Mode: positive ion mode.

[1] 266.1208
(57.070,1) / (91.054,2)
(119.049,9) "C8H7O+" / (145.028,1)
(147.044,100) "C9H7O2+" / (204.102,44) "C12H14NO2+ (C2H6S lost)"
Assignment: Likely formula C14H20NO2S ([M]+, ion C14H20NO2S+). Confidence 0.84. CE 27.5.
Ranked candidates for C14H20NO2S [M]+: C[S+](C)CCCNC(=O)C=Cc1ccc(O)cc1 (in silico) 0.24; not listed 0.76

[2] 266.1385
(72.081,4) / (89.038,10) "C7H5+"
(91.054,3) / (117.033,41) "C8H5O+"
(134.036,3) / (135.044,4)
(145.028,100) "C9H5O2+" / (146.032,2)
(146.060,7) "C9H8NO+" / (149.059,14) "C9H9O2+"
(163.039,2) / (177.054,94) "C10H9O3+ (C4H11NO lost)"
(178.058,2) / (266.137,2) "C14H20NO4+ (precursor)"
Assignment: Composition C14H20NO4+; not identified further. Class: Cinnamic acids and derivatives. Confidence 1.00. CE 27.5.

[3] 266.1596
(57.034,2) / (60.081,10) "C3H10N+"
(61.029,1) / (69.033,6) "C4H5O+"
(73.028,5) "C3H5O2+" / (81.033,1)
(85.028,7) "C4H5O2+" / (87.044,10) "C4H7O2+"
(97.028,3) / (99.044,5) "C5H7O2+"
(104.107,79) "C5H14NO+" / (127.039,1)
(266.159,100) "C11H24NO6+ (precursor)"
Assignment: Composition C11H24NO6+; not identified further. Class: Organooxygen compounds. Confidence 1.00. CE 27.5.

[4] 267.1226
(91.054,11) "C7H7+" / (128.062,15) "C10H8+•"
(129.070,30) "C10H9+" / (131.085,25) "C10H11+"
(141.070,14) "C11H9+" / (144.057,19) "C10H8O+•"
(157.064,14) "C11H9O+" / (159.080,45) "C11H11O+"
(161.096,10) "C11H13O+" / (170.072,16) "C12H10O+•"
(187.075,21) "C12H11O2+ (C2H8O3 lost)" / (189.090,9) "C12H13O2+ (C2H6O3 lost)"
(204.078,18) "C12H12O3+•" / (249.111,100) "C14H17O4+ (H2O lost)"
Assignment: Likely formula C14H18O5 ([M+H]+, ion C14H19O5+). Confidence 0.97. CE 27.5.

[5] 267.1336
(56.050,7) "C3H6N+" / (57.070,7) "C4H9+"
(74.060,13) "C3H8NO+" / (84.044,33) "C4H6NO+"
(93.070,7) "C7H9+" / (120.081,13) "C8H10N+"
(121.065,100) "C8H9O+" / (130.050,12) "C5H8NO3+"
(136.061,12) "C4H10NO4+" / (138.091,10) "C8H12NO+"
(147.044,7) "C9H7O2+" / (148.047,7)
(250.106,9) "C13H16NO4+ (NH3 lost)" / (267.133,7) "C13H19N2O4+ (precursor)"
Assignment: Likely formula C13H18N2O4 ([M+H]+, ion C13H19N2O4+). Class: Carboxylic acids and derivatives. Confidence 0.94. CE 27.5.
Ranked candidates for C13H18N2O4 [M+H]+: gamma-glutamyltyramine, NC(CCC(=O)NCCc1ccc(O)cc1)C(=O)O 0.35; NC(=O)CCC(NCCc1ccc(O)cc1)C(=O)O 0.03; not listed 0.62

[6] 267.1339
(56.050,5) "C3H6N+" / (74.060,13) "C3H8NO+"
(84.044,37) "C4H6NO+" / (85.028,5) "C4H5O2+"
(93.070,7) "C7H9+" / (120.081,11) "C8H10N+"
(121.065,100) "C8H9O+" / (130.050,13) "C5H8NO3+"
(130.065,10) "C9H8N+" / (138.091,8) "C8H12NO+"
(147.044,11) "C9H7O2+" / (148.048,10)
(250.107,6) "C13H16NO4+ (NH3 lost)" / (267.134,10) "C13H19N2O4+ (precursor)"
Assignment: Likely formula C13H18N2O4 ([M+H]+, ion C13H19N2O4+). Class: Carboxylic acids and derivatives. Confidence 0.93. CE 27.5.
Ranked candidates for C13H18N2O4 [M+H]+: gamma-glutamyltyramine, NC(CCC(=O)NCCc1ccc(O)cc1)C(=O)O 0.35; NC(=O)CCC(NCCc1ccc(O)cc1)C(=O)O 0.03; not listed 0.62

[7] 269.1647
(56.965,4) / (72.044,18) "C3H6NO+"
(91.054,100) "C7H7+" / (98.975,1)
(107.085,5) "C8H11+" / (108.089,1)
(116.986,2) / (135.080,3)
(136.084,2) / (136.112,4)
(146.996,1) / (166.077,2)
(181.100,3) / (269.164,3) "C17H21N2O+ (precursor)"
Assignment: Likely formula C17H20N2O ([M+H]+, ion C17H21N2O+). Class: Benzene and substituted derivatives. Confidence 0.89. CE 27.5.
Ranked candidates for C17H20N2O [M+H]+: 1,1-dibenzyl-3,3-dimethylurea, CN(C)C(=O)N(Cc1ccccc1)Cc1ccccc1 0.48; not listed 0.52

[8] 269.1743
(55.054,23) "C4H7+" / (57.034,41) "C3H5O+"
(67.054,83) "C5H7+" / (69.070,34) "C5H9+"
(79.054,62) "C6H7+" / (81.070,100) "C6H9+"
(91.054,36) "C7H7+" / (93.070,78) "C7H9+"
(95.085,30) "C7H11+" / (97.065,20) "C6H9O+"
(107.085,32) "C8H11+" / (131.085,20) "C10H11+"
(159.117,20) "C12H15+" / (269.174,31) "C15H25O4+ (precursor)"
Assignment: Composition C15H25O4+; not identified further. Confidence 1.00. CE 27.5.

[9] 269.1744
(55.055,25) "C4H7+" / (57.034,49) "C3H5O+"
(67.054,88) "C5H7+" / (69.070,32) "C5H9+"
(79.054,57) "C6H7+" / (81.070,100) "C6H9+"
(83.085,19) "C6H11+" / (91.054,36) "C7H7+"
(93.070,78) "C7H9+" / (95.085,34) "C7H11+"
(107.085,33) "C8H11+" / (149.132,19) "C11H17+"
(159.116,21) "C12H15+" / (269.174,40) "C15H25O4+ (precursor)"
Assignment: Composition C15H25O4+; not identified further. Confidence 1.00. CE 27.5.

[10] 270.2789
(51.919,1) / (57.070,11) "C4H9+"
(58.029,8) "C2H4NO+" / (71.049,1) "C4H7O+"
(71.085,2) "C5H11+" / (81.898,1)
(88.075,7) "C4H10NO+" / (102.091,14) "C5H12NO+"
(116.107,5) "C6H14NO+" / (174.828,1)
(270.279,100) "C17H36NO+ (precursor)"
Assignment: Likely formula C17H35NO ([M+H]+, ion C17H36NO+). Class: Fatty Acyls. Confidence 0.99. CE 27.5.
Ranked candidates for C17H35NO [M+H]+: N-Methyl hexadecanamide, CCCCCCCCCCCCCCCC(=O)NC 0.48; not listed 0.52

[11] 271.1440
(159.068,3) / (174.055,2)
(185.070,1) "C11H9N2O+ (C5H10O lost)" / (199.050,10) "C11H7N2O2+ (C5H12 lost)"
(204.065,2) / (214.073,100) "C12H10N2O2+•"
(215.081,10) "C12H11N2O2+ (*C1NC(=O)c2c1n(C)c1ccccc1c2=O)" / (271.144,50) "C16H19N2O2+ (precursor)"
Assignment: Neutral formula C16H18N2O2 ([M+H]+); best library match Quinolactacin A, SMILES CCC(C)C1NC(=O)c2c1n(C)c1ccccc1c2=O. Belongs to Organoheterocyclic compounds / Quinolines and derivatives. CE 27.5.

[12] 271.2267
(55.055,19) "C4H7+" / (57.070,16) "C4H9+"
(67.054,72) "C5H7+" / (69.070,41) "C5H9+"
(79.054,7) "C6H7+" / (81.070,87) "C6H9+"
(83.085,18) "C6H11+" / (93.070,10) "C7H9+"
(95.085,100) "C7H11+" / (97.101,11) "C7H13+"
(109.101,38) "C8H13+" / (123.117,13) "C9H15+"
(217.195,11) "C16H25+ (3 H2O lost)" / (235.205,14) "C16H27O+ (2 H2O lost)"
Assignment: Composition C16H31O3+; not identified further. Confidence 0.99. CE 27.5.

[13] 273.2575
(67.054,36) "C5H7+" / (69.070,55) "C5H9+"
(81.070,100) "C6H9+" / (93.070,54) "C7H9+"
(95.085,94) "C7H11+" / (105.070,33) "C8H9+"
(107.085,66) "C8H11+" / (109.101,56) "C8H13+"
(119.085,35) "C9H11+" / (121.101,63) "C9H13+"
(123.117,42) "C9H15+" / (135.117,30) "C10H15+"
(149.132,48) "C11H17+" / (273.257,44) "C20H33+ (precursor)"
Assignment: Composition C20H33+; not identified further. Confidence 1.00. CE 27.5.

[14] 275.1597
(55.054,7) "C4H7+" / (70.065,83) "C4H8N+"
(72.081,100) "C4H10N+" / (84.044,5) "C4H6NO+"
(84.081,1) / (112.075,50) "C6H10NO+"
(113.071,2) / (116.070,21) "C5H10NO2+"
(118.086,28) "C5H12NO2+" / (119.019,4)
(137.029,2) / (140.070,5) "C7H10NO2+"
(156.065,2) / (158.081,33) "C7H12NO3+"
Assignment: Best ion formula, uncertain: C12H23N2O5+. Class: Carboxylic acids and derivatives. Confidence 0.77. CE 27.5.

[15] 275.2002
(55.054,41) "C4H7+" / (67.054,25) "C5H7+"
(69.070,29) "C5H9+" / (79.054,27) "C6H7+"
(81.070,31) "C6H9+" / (91.054,73) "C7H7+"
(93.070,22) "C7H9+" / (95.085,23) "C7H11+"
(105.070,100) "C8H9+" / (119.085,65) "C9H11+"
(131.085,21) "C10H11+" / (133.101,37) "C10H13+"
(147.117,28) "C11H15+" / (275.200,97) "C18H27O2+ (precursor)"
Assignment: Composition C18H27O2+; not identified further. Class: Fatty Acyls. Confidence 1.00. CE 27.5.

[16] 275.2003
(55.055,24) "C4H7+" / (67.054,29) "C5H7+"
(79.054,38) "C6H7+" / (81.070,34) "C6H9+"
(91.054,70) "C7H7+" / (93.070,33) "C7H9+"
(105.070,100) "C8H9+" / (107.085,20) "C8H11+"
(119.085,59) "C9H11+" / (131.085,22) "C10H11+"
(133.101,51) "C10H13+" / (145.101,22) "C11H13+"
(147.117,24) "C11H15+" / (275.200,80) "C18H27O2+ (precursor)"
Assignment: Composition C18H27O2+; not identified further. Class: Fatty Acyls. Confidence 1.00. CE 27.5.

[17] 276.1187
(70.065,58) "C4H8N+" / (71.068,10)
(72.081,66) "C4H10N+" / (73.084,11)
(84.044,100) "C4H6NO+" / (110.060,15) "C6H8NO+"
(112.075,27) "C6H10NO+" / (116.070,13) "C5H10NO2+"
(118.086,18) "C5H12NO2+" / (130.050,21) "C5H8NO3+"
(147.076,47) "C5H11N2O3+" / (158.081,14) "C7H12NO3+"
(201.086,17) "C8H13N2O4+ (C2H5NO2 lost)" / (276.118,13) "C10H18N3O6+ (precursor)"
Assignment: Likely formula C10H17N3O6 ([M+H]+, ion C10H18N3O6+). Class: Carboxylic acids and derivatives. Confidence 0.97. CE 27.5.
Ranked candidates for C10H17N3O6 [M+H]+: Norophthalmic acid, CC(NC(=O)CCC(N)C(=O)O)C(=O)NCC(=O)O 0.24; not listed 0.76

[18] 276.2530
(57.070,11) "C4H9+" / (58.065,3)
(67.054,3) / (70.065,44) "C4H8N+"
(71.085,8) "C5H11+" / (87.044,8) "C4H7O2+"
(88.076,49) "C4H10NO+" / (92.102,5)
(102.091,32) "C5H12NO+" / (133.049,10)
(157.049,14) / (214.216,88) "C13H28NO+ (C2H6O2 lost)"
(258.242,4) "C15H32NO2+ (H2O lost)" / (276.253,100) "C15H34NO3+ (precursor)"
Assignment: Likely formula C15H33NO3 ([M+H]+, ion C15H34NO3+). Confidence 0.91. CE 27.5.
Ranked candidates for C15H33NO3 [M+H]+: CCCCCCCCCN(CCO)CCOCCO (in silico) 0.20; not listed 0.80

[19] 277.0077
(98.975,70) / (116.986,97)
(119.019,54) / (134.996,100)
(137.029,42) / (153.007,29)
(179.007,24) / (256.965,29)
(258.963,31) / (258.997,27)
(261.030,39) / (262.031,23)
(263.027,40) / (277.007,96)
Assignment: No annotation. CE 27.5.

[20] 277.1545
(72.044,2) / (72.081,4)
(91.054,11) "C7H7+" / (114.091,14) "C6H12NO+"
(119.049,37) "C8H7O+" / (131.118,18) "C6H15N2O+"
(147.044,100) "C9H7O2+" / (157.097,1)
(277.154,4) "C15H21N2O3+ (precursor)"
Assignment: Likely formula C15H20N2O3 ([M+H]+, ion C15H21N2O3+). Class: Cinnamic acids and derivatives. Confidence 0.96. CE 27.5.
Ranked candidates for C15H20N2O3 [M+H]+: CC(=O)NCCCCNC(=O)C=Cc1ccc(O)cc1 (in silico) 0.23; not listed 0.77

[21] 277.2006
(55.055,55) "C4H7+" / (67.054,71) "C5H7+"
(69.070,36) "C5H9+" / (71.085,30) "C5H11+"
(79.054,71) "C6H7+" / (81.070,65) "C6H9+"
(91.054,27) "C7H7+" / (93.070,100) "C7H9+"
(95.085,59) "C7H11+" / (107.085,66) "C8H11+"
(121.101,70) "C9H13+" / (177.163,32) "C13H21+"
(205.158,29) "C14H21O+ (H8O4 lost)" / (223.169,45) "C14H23O2+ (3 H2O lost)"
Assignment: Likely formula C14H28O5 ([M+H]+, ion C14H29O5+). Confidence 0.99. CE 27.5.

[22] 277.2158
(55.055,45) "C4H7+" / (67.054,87) "C5H7+"
(71.085,31) "C5H11+" / (79.054,72) "C6H7+"
(81.070,58) "C6H9+" / (91.054,47) "C7H7+"
(93.070,100) "C7H9+" / (95.049,28) "C6H7O+"
(95.085,39) "C7H11+" / (105.070,37) "C8H9+"
(107.085,48) "C8H11+" / (121.101,25) "C9H13+"
(135.117,28) "C10H15+" / (277.215,76) "C18H29O2+ (precursor)"
Assignment: Composition C18H29O2+; not identified further. Confidence 1.00. CE 27.5.

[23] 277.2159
(55.054,24) "C4H7+" / (67.054,54) "C5H7+"
(69.070,26) "C5H9+" / (79.054,74) "C6H7+"
(81.070,48) "C6H9+" / (91.054,44) "C7H7+"
(93.070,100) "C7H9+" / (95.049,22) "C6H7O+"
(95.085,35) "C7H11+" / (105.070,34) "C8H9+"
(107.085,45) "C8H11+" / (119.085,17) "C9H11+"
(121.101,20) "C9H13+" / (277.215,78) "C18H29O2+ (precursor)"
Assignment: Composition C18H29O2+; not identified further. Confidence 1.00. CE 27.5.

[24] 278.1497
(72.081,1) / (91.054,6) "C7H7+"
(98.060,1) / (115.086,1)
(119.049,22) "C8H7O+" / (145.028,1)
(147.044,100) "C9H7O2+" / (148.047,1)
(177.055,2) / (261.123,11) "C14H17N2O3+ (NH3 lost)"
Assignment: Likely formula C14H19N3O3 ([M+H]+, ion C14H20N3O3+). Confidence 0.85. CE 27.5.

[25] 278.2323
(56.050,7) "C3H6N+" / (57.070,11) "C4H9+"
(58.065,14) "C3H8N+" / (71.085,6) "C5H11+"
(74.060,9) "C3H8NO+" / (86.060,8) "C4H8NO+"
(88.075,75) "C4H10NO+" / (104.070,7) "C4H10NO2+"
(132.102,20) "C6H14NO2+" / (149.023,14)
(162.112,5) "C7H16NO3+" / (186.185,77) "C11H24NO+ (C3H8O3 lost)"
(230.211,26) "C13H28NO2+ (CH4O2 lost)" / (278.232,100) "C14H32NO4+ (precursor)"
Assignment: Composition C14H32NO4+; not identified further. Class: Organonitrogen compounds. Confidence 0.97. CE 27.5.

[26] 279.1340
(57.070,2) / (85.076,15)
(86.060,9) "C4H8NO+" / (89.038,11) "C7H5+"
(103.087,4) "C4H11N2O+" / (117.033,40) "C8H5O+"
(120.081,5) / (134.036,3)
(135.044,3) "C8H7O2+" / (145.028,100) "C9H5O2+"
(149.023,19) "C8H5O3+" / (149.060,14) "C9H9O2+"
(177.054,98) "C10H9O3+" / (279.133,2) "C14H19N2O4+ (precursor)"
Assignment: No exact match. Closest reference: N-(4-acetamidobutyl)-3-(4-hydroxy-3-methoxyphenyl)prop-2-enamide, COc1cc(C=CC(=O)NCCCCNC(C)=O)ccc1O ([M+H]+ 307.1652), shifted by -28.0313 (-C2H4). 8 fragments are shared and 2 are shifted. Likely C14H18N2O4, observed as [M+H]+. The formula is firmer than the structure. CE 27.5.

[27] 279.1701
(57.070,3) / (86.096,9) "C5H12N+"
(105.070,3) / (117.033,5) "C8H5O+"
(132.057,4) / (145.028,11) "C9H5O2+"
(148.052,9) / (149.023,31) "C8H5O3+"
(160.052,4) / (163.075,35) "C10H11O2+"
(176.046,3) / (177.054,10) "C10H9O3+"
(191.070,100) "C11H11O3+ (C4H12N2 lost)" / (279.169,8) "C15H23N2O3+ (precursor)"
Assignment: Likely formula C15H22N2O3 ([M+H]+, ion C15H23N2O3+). Class: Cinnamic acids and derivatives. Confidence 0.92. CE 27.5.
Ranked candidates for C15H22N2O3 [M+H]+: N-(4-aminobutyl)-3-(3,4-dimethoxyphenyl)prop-2-enamide, COc1ccc(C=CC(=O)NCCCCN)cc1OC (in silico) 0.18; not listed 0.82

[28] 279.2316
(55.054,7) "C4H7+" / (67.054,100) "C5H7+"
(69.070,7) "C5H9+" / (79.054,14) "C6H7+"
(81.070,87) "C6H9+" / (93.070,9) "C7H9+"
(95.085,63) "C7H11+" / (107.085,6) "C8H11+"
(109.101,16) "C8H13+" / (123.116,7) "C9H15+"
(131.085,6) "C10H11+" / (137.132,5) "C10H17+"
(173.132,5) / (279.230,13) "C18H31O2+ (precursor)"
Assignment: Composition C18H31O2+; not identified further. Class: Fatty Acyls. Confidence 1.00. CE 27.5.

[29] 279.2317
(55.055,9) "C4H7+" / (67.054,100) "C5H7+"
(69.070,6) "C5H9+" / (79.054,11) "C6H7+"
(81.070,83) "C6H9+" / (93.070,11) "C7H9+"
(95.085,63) "C7H11+" / (107.085,7) "C8H11+"
(109.101,17) "C8H13+" / (121.101,5) "C9H13+"
(123.117,7) "C9H15+" / (137.132,4) "C10H17+"
(149.023,6) / (279.232,8) "C18H31O2+ (precursor)"
Assignment: Composition C18H31O2+; not identified further. Class: Fatty Acyls. Confidence 1.00. CE 27.5.

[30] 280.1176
(89.038,11) "C7H5+" / (117.033,44) "C8H5O+"
(134.036,3) / (135.044,2)
(145.028,100) "C9H5O2+" / (149.060,15) "C9H9O2+"
(163.039,1) / (177.054,93) "C10H9O3+"
(280.119,2) "C14H18NO5+ (precursor)"
Assignment: Composition C14H18NO5+; not identified further. Confidence 1.00. CE 27.5.

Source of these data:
Species named by the depositors: Zea mays
Instrument: Q Exactive
Dataset: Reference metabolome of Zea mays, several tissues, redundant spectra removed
